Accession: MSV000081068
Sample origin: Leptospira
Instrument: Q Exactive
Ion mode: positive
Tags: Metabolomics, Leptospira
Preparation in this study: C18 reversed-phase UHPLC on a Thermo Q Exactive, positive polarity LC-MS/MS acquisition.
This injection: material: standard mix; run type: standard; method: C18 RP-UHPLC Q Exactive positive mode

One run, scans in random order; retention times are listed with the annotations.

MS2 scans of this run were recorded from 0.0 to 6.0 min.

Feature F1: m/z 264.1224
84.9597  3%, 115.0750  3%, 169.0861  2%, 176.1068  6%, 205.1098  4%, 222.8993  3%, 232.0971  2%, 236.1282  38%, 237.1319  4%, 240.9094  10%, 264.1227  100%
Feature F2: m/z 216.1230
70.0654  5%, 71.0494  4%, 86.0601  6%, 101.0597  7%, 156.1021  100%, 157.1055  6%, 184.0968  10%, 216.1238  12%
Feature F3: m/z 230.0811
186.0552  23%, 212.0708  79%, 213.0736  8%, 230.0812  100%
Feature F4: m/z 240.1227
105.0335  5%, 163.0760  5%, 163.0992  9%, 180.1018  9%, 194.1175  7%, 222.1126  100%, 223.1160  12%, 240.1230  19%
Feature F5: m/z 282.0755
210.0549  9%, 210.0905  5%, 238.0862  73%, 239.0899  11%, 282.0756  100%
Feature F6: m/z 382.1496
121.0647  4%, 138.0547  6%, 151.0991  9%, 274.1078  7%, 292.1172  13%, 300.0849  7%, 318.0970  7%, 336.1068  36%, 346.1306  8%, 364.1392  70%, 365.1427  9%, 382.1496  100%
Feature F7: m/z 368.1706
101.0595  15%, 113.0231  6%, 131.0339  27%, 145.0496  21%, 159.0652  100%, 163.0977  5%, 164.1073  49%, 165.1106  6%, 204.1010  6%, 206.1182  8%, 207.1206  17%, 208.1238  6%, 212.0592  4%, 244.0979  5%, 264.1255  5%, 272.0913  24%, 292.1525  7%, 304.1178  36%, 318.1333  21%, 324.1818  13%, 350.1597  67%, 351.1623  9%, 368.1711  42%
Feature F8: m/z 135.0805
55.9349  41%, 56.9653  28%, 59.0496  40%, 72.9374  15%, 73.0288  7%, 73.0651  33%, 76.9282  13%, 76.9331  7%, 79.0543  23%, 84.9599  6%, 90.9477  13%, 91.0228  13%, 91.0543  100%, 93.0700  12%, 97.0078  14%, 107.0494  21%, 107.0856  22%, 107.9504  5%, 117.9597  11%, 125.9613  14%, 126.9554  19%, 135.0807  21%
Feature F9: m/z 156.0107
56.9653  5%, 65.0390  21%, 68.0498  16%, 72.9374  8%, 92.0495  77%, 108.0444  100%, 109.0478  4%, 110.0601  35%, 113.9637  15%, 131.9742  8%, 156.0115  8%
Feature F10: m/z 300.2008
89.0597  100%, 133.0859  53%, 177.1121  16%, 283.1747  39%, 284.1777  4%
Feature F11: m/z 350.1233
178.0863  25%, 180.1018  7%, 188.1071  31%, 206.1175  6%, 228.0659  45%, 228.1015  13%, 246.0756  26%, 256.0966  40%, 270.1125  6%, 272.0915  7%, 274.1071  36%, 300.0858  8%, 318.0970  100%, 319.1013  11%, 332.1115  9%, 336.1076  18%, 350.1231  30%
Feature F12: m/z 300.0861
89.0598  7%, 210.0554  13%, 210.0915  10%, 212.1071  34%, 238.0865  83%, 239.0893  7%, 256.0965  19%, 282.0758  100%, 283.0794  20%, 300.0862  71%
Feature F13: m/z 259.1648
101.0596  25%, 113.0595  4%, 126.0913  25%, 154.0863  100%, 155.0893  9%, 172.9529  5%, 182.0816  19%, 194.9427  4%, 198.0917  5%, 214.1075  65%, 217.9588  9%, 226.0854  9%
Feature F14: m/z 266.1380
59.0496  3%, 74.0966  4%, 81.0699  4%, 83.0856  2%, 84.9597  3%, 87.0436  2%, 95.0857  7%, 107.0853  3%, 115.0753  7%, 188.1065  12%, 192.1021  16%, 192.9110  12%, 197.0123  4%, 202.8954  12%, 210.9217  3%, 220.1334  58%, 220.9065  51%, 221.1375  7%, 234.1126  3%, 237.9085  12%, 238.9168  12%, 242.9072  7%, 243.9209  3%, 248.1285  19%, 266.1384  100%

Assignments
F1 (264.1224): Ion formula C14H18NO4+; adduct and structure open. RT 1.5 min.
Assigned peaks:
115.0750 C6H11O2+
169.0861 C9H13O3+
176.1068 C11H14NO+
232.0971 C13H14NO3+
236.1282 C13H18NO3+
264.1227 C14H18NO4+ precursor
F2 (216.1230): C10H18NO4+; most likely C10H17NO4 as [M+H]+. No structure assigned. RT 1.8 min.
Assigned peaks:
70.0654 C4H8N+
71.0494 C4H7O+
86.0601 C4H8NO+
101.0597 C5H9O2+
156.1021 C8H14NO2+
184.0968 C9H14NO3+
216.1238 C10H18NO4+ precursor
F3 (230.0811): Best ion formula, uncertain: C13H12NO3+. RT 1.4 min.
Assigned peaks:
186.0552 C11H8NO2+
212.0708 C13H10NO2+
230.0812 C13H12NO3+ precursor
F4 (240.1227): C12H18NO4+; most likely C12H17NO4 as [M+H]+. No structure assigned. RT 1.4 min.
Assigned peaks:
105.0335 C7H5O+
163.0760 C10H11O2+
180.1018 C10H14NO2+
194.1175 C11H16NO2+
222.1126 C12H16NO3+
240.1230 C12H18NO4+ precursor
F5 (282.0755): Ion formula C16H12NO4+; adduct and structure open. RT 1.5 min.
Assigned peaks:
210.0549 C13H8NO2+
210.0905 C14H12NO+
238.0862 C15H12NO2+
282.0756 C16H12NO4+ precursor
F6 (382.1496): C18H24NO8+; most likely C18H23NO8 as [M+H]+. No structure assigned. RT 1.6 min.
Assigned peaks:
121.0647 C8H9O+
138.0547 C7H8NO2+
151.0991 C9H13NO+•
274.1078 C15H16NO4+
292.1172 C15H18NO5+
300.0849 C13H16O8+•
318.0970 C16H16NO6+
336.1068 C16H18NO7+
364.1392 C18H22NO7+
382.1496 C18H24NO8+ precursor
F7 (368.1706): C18H26NO7+; most likely C18H25NO7 as [M+H]+. No structure assigned. RT 1.8 min.
Assigned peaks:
101.0595 C5H9O2+
113.0231 C5H5O3+
131.0339 C5H7O4+
145.0496 C6H9O4+
159.0652 C7H11O4+
164.1073 C10H14NO+
204.1010 C12H14NO2+
206.1182 C12H16NO2+
272.0913 C15H14NO4+
304.1178 C16H18NO5+
318.1333 C17H20NO5+
324.1818 C17H26NO5+
350.1597 C18H24NO6+
368.1711 C18H26NO7+ precursor
F8 (135.0805): Ion formula C9H11O+; adduct and structure open. RT 1.1 min.
Assigned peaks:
59.0496 C3H7O+
79.0543 C6H7+
91.0543 C7H7+
93.0700 C7H9+
107.0494 C7H7O+
107.0856 C8H11+
135.0807 C9H11O+ precursor
F9 (156.0107): Best structure, with high confidence: Sulfanilic acid, Nc1ccc(S(=O)(=O)O)cc1 (C6H7NO3S, [M+H-H2O]+). Class: Benzene and substituted derivatives. RT 2.0 min.
Assigned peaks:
65.0390 C5H5+
68.0498 C4H6N+
92.0495 C6H6N+ from *c1ccc(N)cc1
108.0444 C6H6NO+
113.9637 C3NO2S+
156.0115 C6H6NO2S+ precursor
Ranked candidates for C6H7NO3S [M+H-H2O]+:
Sulfanilic acid, Nc1ccc(S(=O)(=O)O)cc1 0.97
other 0.03
F10 (300.2008): Best structure, with high confidence: Hexaethylene glycol, OCCOCCOCCOCCOCCOCCO (C12H26O7, [M+NH4]+). Class: Organooxygen compounds. RT 1.6 min.
Assigned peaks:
89.0597 C4H9O2+ from *CCOCCO
133.0859 C6H13O3+ from *CCOCCOCCO
283.1747 C12H27O7+
Ranked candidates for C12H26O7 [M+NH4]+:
Hexaethylene glycol, OCCOCCOCCOCCOCCOCCO 0.94
other 0.06
F11 (350.1233): C17H20NO7+; most likely C17H19NO7 as [M+H]+. No structure assigned. RT 1.6 min.
Assigned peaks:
178.0863 C10H12NO2+
180.1018 C10H14NO2+
188.1071 C12H14NO+
206.1175 C12H16NO2+
228.0659 C13H10NO3+
228.1015 C14H14NO2+
246.0756 C13H12NO4+
256.0966 C15H14NO3+
270.1125 C16H16NO3+
272.0915 C15H14NO4+
274.1071 C15H16NO4+
300.0858 C16H14NO5+
318.0970 C16H16NO6+
332.1115 C17H18NO6+
336.1076 C16H18NO7+
350.1231 C17H20NO7+ precursor
F12 (300.0861): C16H14NO5+; most likely C16H13NO5 as [M+H]+. No structure assigned. RT 1.1 min.
Assigned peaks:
210.0554 C13H8NO2+
210.0915 C14H12NO+
212.1071 C14H14NO+
238.0865 C15H12NO2+
256.0965 C15H14NO3+
282.0758 C16H12NO4+
300.0862 C16H14NO5+ precursor
F13 (259.1648): Ion formula C12H23N2O4+; adduct and structure open. RT 1.6 min.
Assigned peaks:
101.0596 C5H9O2+
113.0595 C6H9O2+
126.0913 C7H12NO+
154.0863 C8H12NO2+
182.0816 C9H12NO3+
214.1075 C10H16NO4+
F14 (266.1380): Ion formula C14H20NO4+; adduct and structure open. RT 1.5 min.
Assigned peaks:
59.0496 C3H7O+
74.0966 C4H12N+
81.0699 C6H9+
83.0856 C6H11+
87.0436 C4H7O2+
95.0857 C7H11+
107.0853 C8H11+
115.0753 C6H11O2+
188.1065 C12H14NO+
192.1021 C11H14NO2+
220.1334 C13H18NO2+
234.1126 C13H16NO3+
248.1285 C14H18NO3+
266.1384 C14H20NO4+ precursor
